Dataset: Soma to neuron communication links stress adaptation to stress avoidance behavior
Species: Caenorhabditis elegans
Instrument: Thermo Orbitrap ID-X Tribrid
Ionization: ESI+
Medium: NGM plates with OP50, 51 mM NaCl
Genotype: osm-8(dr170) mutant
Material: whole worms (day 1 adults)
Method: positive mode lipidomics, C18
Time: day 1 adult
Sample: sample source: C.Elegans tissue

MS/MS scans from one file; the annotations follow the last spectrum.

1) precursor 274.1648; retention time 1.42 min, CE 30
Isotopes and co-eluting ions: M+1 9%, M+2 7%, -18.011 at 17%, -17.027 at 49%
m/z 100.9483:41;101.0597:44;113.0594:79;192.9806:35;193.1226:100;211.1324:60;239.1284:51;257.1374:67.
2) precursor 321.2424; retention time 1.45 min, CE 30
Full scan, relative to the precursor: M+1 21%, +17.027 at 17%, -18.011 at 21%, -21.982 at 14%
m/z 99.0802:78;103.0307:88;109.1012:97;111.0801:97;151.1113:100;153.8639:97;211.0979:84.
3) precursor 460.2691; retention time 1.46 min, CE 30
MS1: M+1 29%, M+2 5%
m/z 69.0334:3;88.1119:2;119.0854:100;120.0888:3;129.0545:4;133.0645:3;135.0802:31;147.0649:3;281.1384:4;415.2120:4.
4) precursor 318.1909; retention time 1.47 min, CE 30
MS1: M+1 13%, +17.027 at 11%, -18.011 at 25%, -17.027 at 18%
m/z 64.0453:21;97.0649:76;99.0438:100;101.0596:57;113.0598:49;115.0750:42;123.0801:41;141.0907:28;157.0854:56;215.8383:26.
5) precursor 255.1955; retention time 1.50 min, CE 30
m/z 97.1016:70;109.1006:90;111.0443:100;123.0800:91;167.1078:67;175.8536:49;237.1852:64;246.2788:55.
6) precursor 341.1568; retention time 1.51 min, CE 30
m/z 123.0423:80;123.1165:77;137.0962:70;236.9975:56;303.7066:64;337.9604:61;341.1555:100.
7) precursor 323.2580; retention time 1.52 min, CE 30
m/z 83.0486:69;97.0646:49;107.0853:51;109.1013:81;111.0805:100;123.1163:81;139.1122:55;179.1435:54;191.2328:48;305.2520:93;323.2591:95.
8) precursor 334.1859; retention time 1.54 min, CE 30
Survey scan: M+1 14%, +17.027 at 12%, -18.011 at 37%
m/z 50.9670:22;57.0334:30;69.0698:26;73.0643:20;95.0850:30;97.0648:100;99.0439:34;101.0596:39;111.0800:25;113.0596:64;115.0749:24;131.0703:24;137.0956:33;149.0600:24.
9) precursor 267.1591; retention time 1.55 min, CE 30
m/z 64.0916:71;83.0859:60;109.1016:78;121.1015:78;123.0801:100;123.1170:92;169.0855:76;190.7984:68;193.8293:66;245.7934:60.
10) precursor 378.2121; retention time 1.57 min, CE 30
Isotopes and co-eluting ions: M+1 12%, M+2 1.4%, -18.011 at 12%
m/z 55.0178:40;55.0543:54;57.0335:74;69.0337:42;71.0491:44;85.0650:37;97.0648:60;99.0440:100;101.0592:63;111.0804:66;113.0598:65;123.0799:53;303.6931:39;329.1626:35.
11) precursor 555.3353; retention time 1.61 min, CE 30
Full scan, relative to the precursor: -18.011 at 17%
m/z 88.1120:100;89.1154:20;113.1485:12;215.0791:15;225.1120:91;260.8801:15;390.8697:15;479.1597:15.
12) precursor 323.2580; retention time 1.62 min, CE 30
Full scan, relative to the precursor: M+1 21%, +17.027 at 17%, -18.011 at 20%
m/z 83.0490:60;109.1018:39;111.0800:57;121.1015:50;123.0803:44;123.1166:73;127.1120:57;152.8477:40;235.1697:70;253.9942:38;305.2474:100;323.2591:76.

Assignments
1 (274.1648): C13H24NO5+; most likely C13H20O5 as [M+NH4]+. No structure assigned.
Peak formulas, by exact mass: 101.0597: C5H9O2+; 113.0594: C6H9O2+; 193.1226: C12H17O2+ (loss of CH7NO3); 211.1324: C12H19O3+ (loss of CH5NO2); 257.1374: C13H21O5+ (loss of NH3)
2 (321.2424): Ion formula C20H33O3+; adduct and structure open.
Possible structures for C20H32O3 [M+H]+ (probability): 12% CCOC(=O)C(=CCCC1(C)CCCC(=O)C1)CCC=C(C)C; 88% none of these
Peak formulas, by exact mass: 99.0802: C6H11O+; 109.1012: C8H13+; 111.0801: C7H11O+; 151.1113: C10H15O+
3 (460.2691): Level 4: C26H38NO6+.
Peak formulas, by exact mass: 119.0854: C9H11+; 129.0545: C6H9O3+; 135.0802: C9H11O+; 281.1384: C15H21O5+
4 (318.1909): Tentative composition C15H28NO6+.
Peak formulas, by exact mass: 97.0649: C6H9O+; 99.0438: C5H7O2+; 101.0596: C5H9O2+; 113.0598: C6H9O2+; 115.0750: C6H11O2+; 123.0801: C8H11O+; 141.0907: C8H13O2+; 157.0854: C8H13O3+
5 (255.1955): Ion formula C15H27O3+; adduct and structure open.
Possible structures for C15H26O3 [M+H]+ (probability): 6% 2-(5-cycloheptylpentyl)oxirane-2-carboxylic acid, O=C(O)C1(CCCCCC2CCCCCC2)CO1; 6% Xylariterpenoid I, CC1=CCC2(O)CC1C2(C)CCC(O)C(C)(C)O; 88% none of these
Peak formulas, by exact mass: 97.1016: C7H13+; 109.1006: C8H13+; 111.0443: C6H7O2+; 123.0800: C8H11O+; 237.1852: C15H25O2+ (loss of H2O)
6 (341.1568): Ion formula C15H26NaO7+; adduct and structure open. This ion alone may not settle the call.
Peak formulas, by exact mass: 123.0423: C5H8NaO2+; 123.1165: C9H15+; 137.0962: C9H13O+; 341.1555: precursor
7 (323.2580): Ion formula C20H35O3+; adduct and structure open.
Peak formulas, by exact mass: 83.0486: C5H7O+; 97.0646: C6H9O+; 107.0853: C8H11+; 109.1013: C8H13+; 111.0805: C7H11O+; 123.1163: C9H15+; 139.1122: C9H15O+; 179.1435: C12H19O+; 323.2591: precursor
8 (334.1859): Ion formula C15H28NO7+; adduct and structure open.
Peak formulas, by exact mass: 57.0334: C3H5O+; 69.0698: C5H9+; 73.0643: C4H9O+; 95.0850: C7H11+; 97.0648: C6H9O+; 99.0439: C5H7O2+; 101.0596: C5H9O2+; 111.0800: C7H11O+; 113.0596: C6H9O2+; 115.0749: C6H11O2+; 131.0703: C6H11O3+; 137.0956: C9H13O+; 149.0600: C9H9O2+
9 (267.1591): Ion formula C15H23O4+; adduct and structure open.
Peak formulas, by exact mass: 83.0859: C6H11+; 109.1016: C8H13+; 121.1015: C9H13+; 123.0801: C8H11O+; 123.1170: C9H15+; 169.0855: C9H13O3+ (loss of C6H10O)
10 (378.2121): C17H32NO8+; most likely C17H28O8 as [M+NH4]+. No structure assigned.
Possible structures for C17H28O8 [M+NH4]+ (probability): 28% C(OCC(COCC1CO1)(COCC1CO1)COCC1CO1)C1CO1; 5% CCC(=O)OCC(COC(=O)CC)(COC(=O)CC)COC(=O)CC; 67% none of these
Peak formulas, by exact mass: 55.0178: C3H3O+; 55.0543: C4H7+; 57.0335: C3H5O+; 69.0337: C4H5O+; 71.0491: C4H7O+; 85.0650: C5H9O+; 97.0648: C6H9O+; 99.0440: C5H7O2+; 101.0592: C5H9O2+; 111.0804: C7H11O+; 113.0598: C6H9O2+; 123.0799: C8H11O+
11 (555.3353): Not annotated.
12 (323.2580): Ion formula C20H35O3+; adduct and structure open.
Peak formulas, by exact mass: 83.0490: C5H7O+; 109.1018: C8H13+; 111.0800: C7H11O+; 121.1015: C9H13+; 123.0803: C8H11O+; 123.1166: C9H15+; 127.1120: C8H15O+; 235.1697: C15H23O2+ (loss of C5H12O); 305.2474: C20H33O2+ (loss of H2O); 323.2591: precursor
